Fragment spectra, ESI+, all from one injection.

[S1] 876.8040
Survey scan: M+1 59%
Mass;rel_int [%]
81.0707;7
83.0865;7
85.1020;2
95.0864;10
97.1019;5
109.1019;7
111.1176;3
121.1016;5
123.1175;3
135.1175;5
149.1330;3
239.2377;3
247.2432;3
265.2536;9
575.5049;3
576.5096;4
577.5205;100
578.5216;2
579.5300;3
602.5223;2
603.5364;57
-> triacylglycerol; TG 52:2; C55H102O6; [M+NH4]+. It comes off at 411 s. Collision energy 25.

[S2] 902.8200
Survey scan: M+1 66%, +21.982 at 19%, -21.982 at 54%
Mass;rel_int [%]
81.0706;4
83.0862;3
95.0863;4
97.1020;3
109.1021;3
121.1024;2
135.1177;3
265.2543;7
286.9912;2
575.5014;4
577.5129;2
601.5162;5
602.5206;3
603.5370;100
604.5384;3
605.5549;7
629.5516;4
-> triacylglycerol; TG 54:3; C57H104O6; [M+NH4]+. Only the total of carbons and double bonds is known. It comes off at 411 s. Collision energy 25.

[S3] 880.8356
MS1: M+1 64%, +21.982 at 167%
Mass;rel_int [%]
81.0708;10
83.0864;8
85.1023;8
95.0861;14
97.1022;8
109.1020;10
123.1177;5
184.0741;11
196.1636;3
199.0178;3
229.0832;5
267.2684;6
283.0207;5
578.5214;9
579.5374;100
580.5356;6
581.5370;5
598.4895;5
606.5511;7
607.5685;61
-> Level 3: TG 52:0 | C55H106O6 | [M+NH4]+. Only the total of carbons and double bonds is known. It comes off at 412 s. Collision energy 25.

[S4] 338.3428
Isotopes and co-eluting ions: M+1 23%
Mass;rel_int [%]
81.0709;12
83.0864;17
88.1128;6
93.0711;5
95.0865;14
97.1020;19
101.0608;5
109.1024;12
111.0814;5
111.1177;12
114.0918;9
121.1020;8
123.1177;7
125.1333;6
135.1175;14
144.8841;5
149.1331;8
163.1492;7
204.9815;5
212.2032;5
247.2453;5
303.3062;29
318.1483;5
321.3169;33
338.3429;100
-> [M+H]+ of FA 22:1 amide, C22H43NO. It comes off at 412 s. Collision energy 25.

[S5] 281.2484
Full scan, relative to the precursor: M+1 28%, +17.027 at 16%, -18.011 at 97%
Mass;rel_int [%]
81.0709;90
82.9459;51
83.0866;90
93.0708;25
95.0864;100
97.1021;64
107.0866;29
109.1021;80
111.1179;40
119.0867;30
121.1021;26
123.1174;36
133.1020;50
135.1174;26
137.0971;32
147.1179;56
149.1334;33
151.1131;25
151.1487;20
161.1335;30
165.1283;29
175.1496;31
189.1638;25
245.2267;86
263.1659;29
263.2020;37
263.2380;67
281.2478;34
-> Ion formula C18H33O2+; adduct and structure open. It comes off at 413 s. Collision energy 25.

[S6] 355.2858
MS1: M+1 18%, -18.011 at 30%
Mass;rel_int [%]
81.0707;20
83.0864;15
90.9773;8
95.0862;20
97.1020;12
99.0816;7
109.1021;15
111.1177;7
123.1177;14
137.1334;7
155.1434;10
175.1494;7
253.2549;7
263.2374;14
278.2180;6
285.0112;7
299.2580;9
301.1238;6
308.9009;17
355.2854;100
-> Ion formula C21H39O4+; adduct and structure open. It comes off at 415 s. Collision energy 25.

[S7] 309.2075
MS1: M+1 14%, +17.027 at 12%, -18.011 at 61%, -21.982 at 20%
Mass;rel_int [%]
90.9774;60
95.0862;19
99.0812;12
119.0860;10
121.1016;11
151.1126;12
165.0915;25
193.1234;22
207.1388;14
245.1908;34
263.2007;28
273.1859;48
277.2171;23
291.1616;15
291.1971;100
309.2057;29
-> Ion formula C18H29O4+; adduct and structure open. It comes off at 416 s. Collision energy 25.

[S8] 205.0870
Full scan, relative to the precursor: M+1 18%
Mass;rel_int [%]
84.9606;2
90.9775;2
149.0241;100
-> Tentative composition C12H13O3+. It comes off at 417 s. Collision energy 25.

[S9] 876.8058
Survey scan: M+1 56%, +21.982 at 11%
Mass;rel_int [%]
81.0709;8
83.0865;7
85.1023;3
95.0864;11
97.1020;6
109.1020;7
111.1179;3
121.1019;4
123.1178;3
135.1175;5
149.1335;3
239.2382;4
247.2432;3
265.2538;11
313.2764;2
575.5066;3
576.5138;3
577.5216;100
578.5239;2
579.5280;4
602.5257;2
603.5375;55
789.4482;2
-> Level 3: TG 52:2 | C55H102O6 | [M+NH4]+. It comes off at 420 s. Collision energy 25.

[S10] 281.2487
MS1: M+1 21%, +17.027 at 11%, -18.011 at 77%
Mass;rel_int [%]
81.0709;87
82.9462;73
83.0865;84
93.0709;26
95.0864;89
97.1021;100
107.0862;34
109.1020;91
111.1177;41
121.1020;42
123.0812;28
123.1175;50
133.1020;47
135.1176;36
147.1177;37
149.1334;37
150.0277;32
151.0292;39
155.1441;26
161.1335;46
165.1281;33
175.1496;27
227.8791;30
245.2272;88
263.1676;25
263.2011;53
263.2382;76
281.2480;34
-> Ion formula C18H33O2+; adduct and structure open. It comes off at 421 s. Collision energy 25.

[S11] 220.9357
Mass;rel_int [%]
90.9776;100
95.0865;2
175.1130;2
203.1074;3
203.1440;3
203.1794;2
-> Unassigned. It comes off at 421 s. Collision energy 25.

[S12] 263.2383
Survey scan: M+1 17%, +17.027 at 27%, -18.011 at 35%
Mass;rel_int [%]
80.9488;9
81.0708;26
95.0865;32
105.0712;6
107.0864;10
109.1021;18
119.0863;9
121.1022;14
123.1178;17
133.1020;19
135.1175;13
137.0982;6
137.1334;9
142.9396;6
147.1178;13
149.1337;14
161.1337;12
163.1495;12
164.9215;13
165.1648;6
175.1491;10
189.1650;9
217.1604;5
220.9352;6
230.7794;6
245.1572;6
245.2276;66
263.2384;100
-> Ion formula C18H31O+; adduct and structure open. It comes off at 422 s. Collision energy 25.

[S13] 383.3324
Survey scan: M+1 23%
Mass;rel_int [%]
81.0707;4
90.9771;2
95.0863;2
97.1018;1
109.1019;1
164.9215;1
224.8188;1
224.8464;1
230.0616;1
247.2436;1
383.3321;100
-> Ion formula C27H43O+; adduct and structure open. It comes off at 423 s. Collision energy 25.
Chance of each structure: 3,5-cholestadien-7-one, CC(C)CCCC(C)C1CCC2C3C(=O)C=C4C=CCCC4(C)C3CCC12C as [M+H]+ 0.20 | CC(C)CCCC(C)C1CCC2C3=CC=C4CC(=O)CCC4(C)C3CCC21C as [M+H]+ 0.12 | 7-Oxocholesterol, CC(C)CCCC(C)C1CCC2C3C(=O)C=C4CC(O)CCC4(C)C3CCC12C as [M+H-H2O]+ 0.06 | CC(C)CCCC(C)C1CCC2C3C(C=O)=C4C=CCCC4(C)C3CCC12C as [M+H]+ 0.05 | CC(C)CCCC(C)C1CCC2C3CC(=O)C4=CC=CCC4(C)C3CCC12C as [M+H]+ 0.03 | not listed 0.54

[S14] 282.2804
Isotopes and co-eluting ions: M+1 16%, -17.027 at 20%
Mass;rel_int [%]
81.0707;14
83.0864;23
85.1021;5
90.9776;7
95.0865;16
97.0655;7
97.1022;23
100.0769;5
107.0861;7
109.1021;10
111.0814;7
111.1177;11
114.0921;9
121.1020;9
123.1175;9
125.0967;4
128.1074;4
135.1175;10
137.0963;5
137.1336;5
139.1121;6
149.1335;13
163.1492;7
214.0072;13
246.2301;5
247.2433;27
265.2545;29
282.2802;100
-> Tentative: FA 18:1 amide (C18H35NO, [M+H]+). Double-bond position and branching are not determined. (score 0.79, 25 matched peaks). It comes off at 423 s. Collision energy 25.

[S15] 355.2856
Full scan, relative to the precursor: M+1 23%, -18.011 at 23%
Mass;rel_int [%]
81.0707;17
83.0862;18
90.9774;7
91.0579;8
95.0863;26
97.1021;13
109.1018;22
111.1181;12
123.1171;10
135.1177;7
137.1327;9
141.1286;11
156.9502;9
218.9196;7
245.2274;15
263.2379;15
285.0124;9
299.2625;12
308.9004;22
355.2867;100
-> Ion formula C21H39O4+; adduct and structure open. It comes off at 423 s. Collision energy 25.

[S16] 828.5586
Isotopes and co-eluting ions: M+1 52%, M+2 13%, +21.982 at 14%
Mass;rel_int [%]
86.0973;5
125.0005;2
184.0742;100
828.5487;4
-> PC 40:9, C48H78NO8P, [M+H]+; phosphatidylcholine by its class-specific fragments. Only the total of carbons and double bonds is known. It comes off at 425 s. Collision energy 25.

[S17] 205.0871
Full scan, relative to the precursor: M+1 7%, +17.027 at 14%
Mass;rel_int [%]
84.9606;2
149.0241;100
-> Ion formula C12H13O3+; adduct and structure open. It comes off at 426 s. Collision energy 25.
Chance of each structure for C12H14O4 [M+H-H2O]+: Diethyl phthalate, CCOC(=O)c1ccccc1C(=O)OCC 0.27 | not listed 0.73

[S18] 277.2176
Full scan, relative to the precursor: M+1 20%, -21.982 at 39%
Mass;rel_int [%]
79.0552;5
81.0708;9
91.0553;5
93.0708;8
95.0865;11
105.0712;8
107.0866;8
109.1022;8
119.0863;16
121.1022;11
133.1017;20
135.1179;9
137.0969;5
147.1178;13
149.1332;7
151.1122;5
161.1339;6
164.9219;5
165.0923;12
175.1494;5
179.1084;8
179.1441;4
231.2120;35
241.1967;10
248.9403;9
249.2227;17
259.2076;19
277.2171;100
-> Ion formula C18H29O2+; adduct and structure open. Possibly formed in the source. It comes off at 429 s. Collision energy 25.

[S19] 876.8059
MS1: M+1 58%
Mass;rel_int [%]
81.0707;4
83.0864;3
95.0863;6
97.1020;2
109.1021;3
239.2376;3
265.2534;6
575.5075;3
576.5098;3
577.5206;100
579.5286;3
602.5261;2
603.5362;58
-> [M+NH4]+ of TG 52:2, C55H102O6 (rule-based lipid annotation). It comes off at 429 s. Collision energy 25.

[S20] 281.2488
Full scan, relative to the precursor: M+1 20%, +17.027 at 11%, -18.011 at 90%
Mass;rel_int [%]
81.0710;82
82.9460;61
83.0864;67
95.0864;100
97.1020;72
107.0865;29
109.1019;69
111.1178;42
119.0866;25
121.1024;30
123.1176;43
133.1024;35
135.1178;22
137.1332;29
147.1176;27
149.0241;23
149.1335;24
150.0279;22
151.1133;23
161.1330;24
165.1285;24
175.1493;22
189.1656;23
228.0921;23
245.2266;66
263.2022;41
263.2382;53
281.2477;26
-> Ion formula C18H33O2+; adduct and structure open. Likely class: Fatty Acyls. It comes off at 429 s. Collision energy 25.

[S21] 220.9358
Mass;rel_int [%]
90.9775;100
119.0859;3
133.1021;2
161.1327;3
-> No annotation. It comes off at 430 s. Collision energy 25.

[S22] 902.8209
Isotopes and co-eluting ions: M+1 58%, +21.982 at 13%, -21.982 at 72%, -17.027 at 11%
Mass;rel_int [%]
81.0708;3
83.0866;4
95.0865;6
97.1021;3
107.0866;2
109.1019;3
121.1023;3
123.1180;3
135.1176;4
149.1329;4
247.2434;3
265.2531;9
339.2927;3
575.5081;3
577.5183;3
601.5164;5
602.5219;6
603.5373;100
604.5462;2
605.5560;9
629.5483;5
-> Lipid: TG 54:3 (C57H104O6, [M+NH4]+). Sum composition; the individual chains are not resolved. It comes off at 431 s. Collision energy 25.

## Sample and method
Source: Mus musculus
MS platform: Thermo Q Exactive Plus Orbitrap
Study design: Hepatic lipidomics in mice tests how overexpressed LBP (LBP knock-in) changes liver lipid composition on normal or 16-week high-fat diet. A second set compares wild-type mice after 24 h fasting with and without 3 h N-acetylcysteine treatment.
Sample metadata: time: 16 weeks; method: positive mode, reversed phase C18; treatment: high-fat diet; material: liver; genotype: wild type
Study: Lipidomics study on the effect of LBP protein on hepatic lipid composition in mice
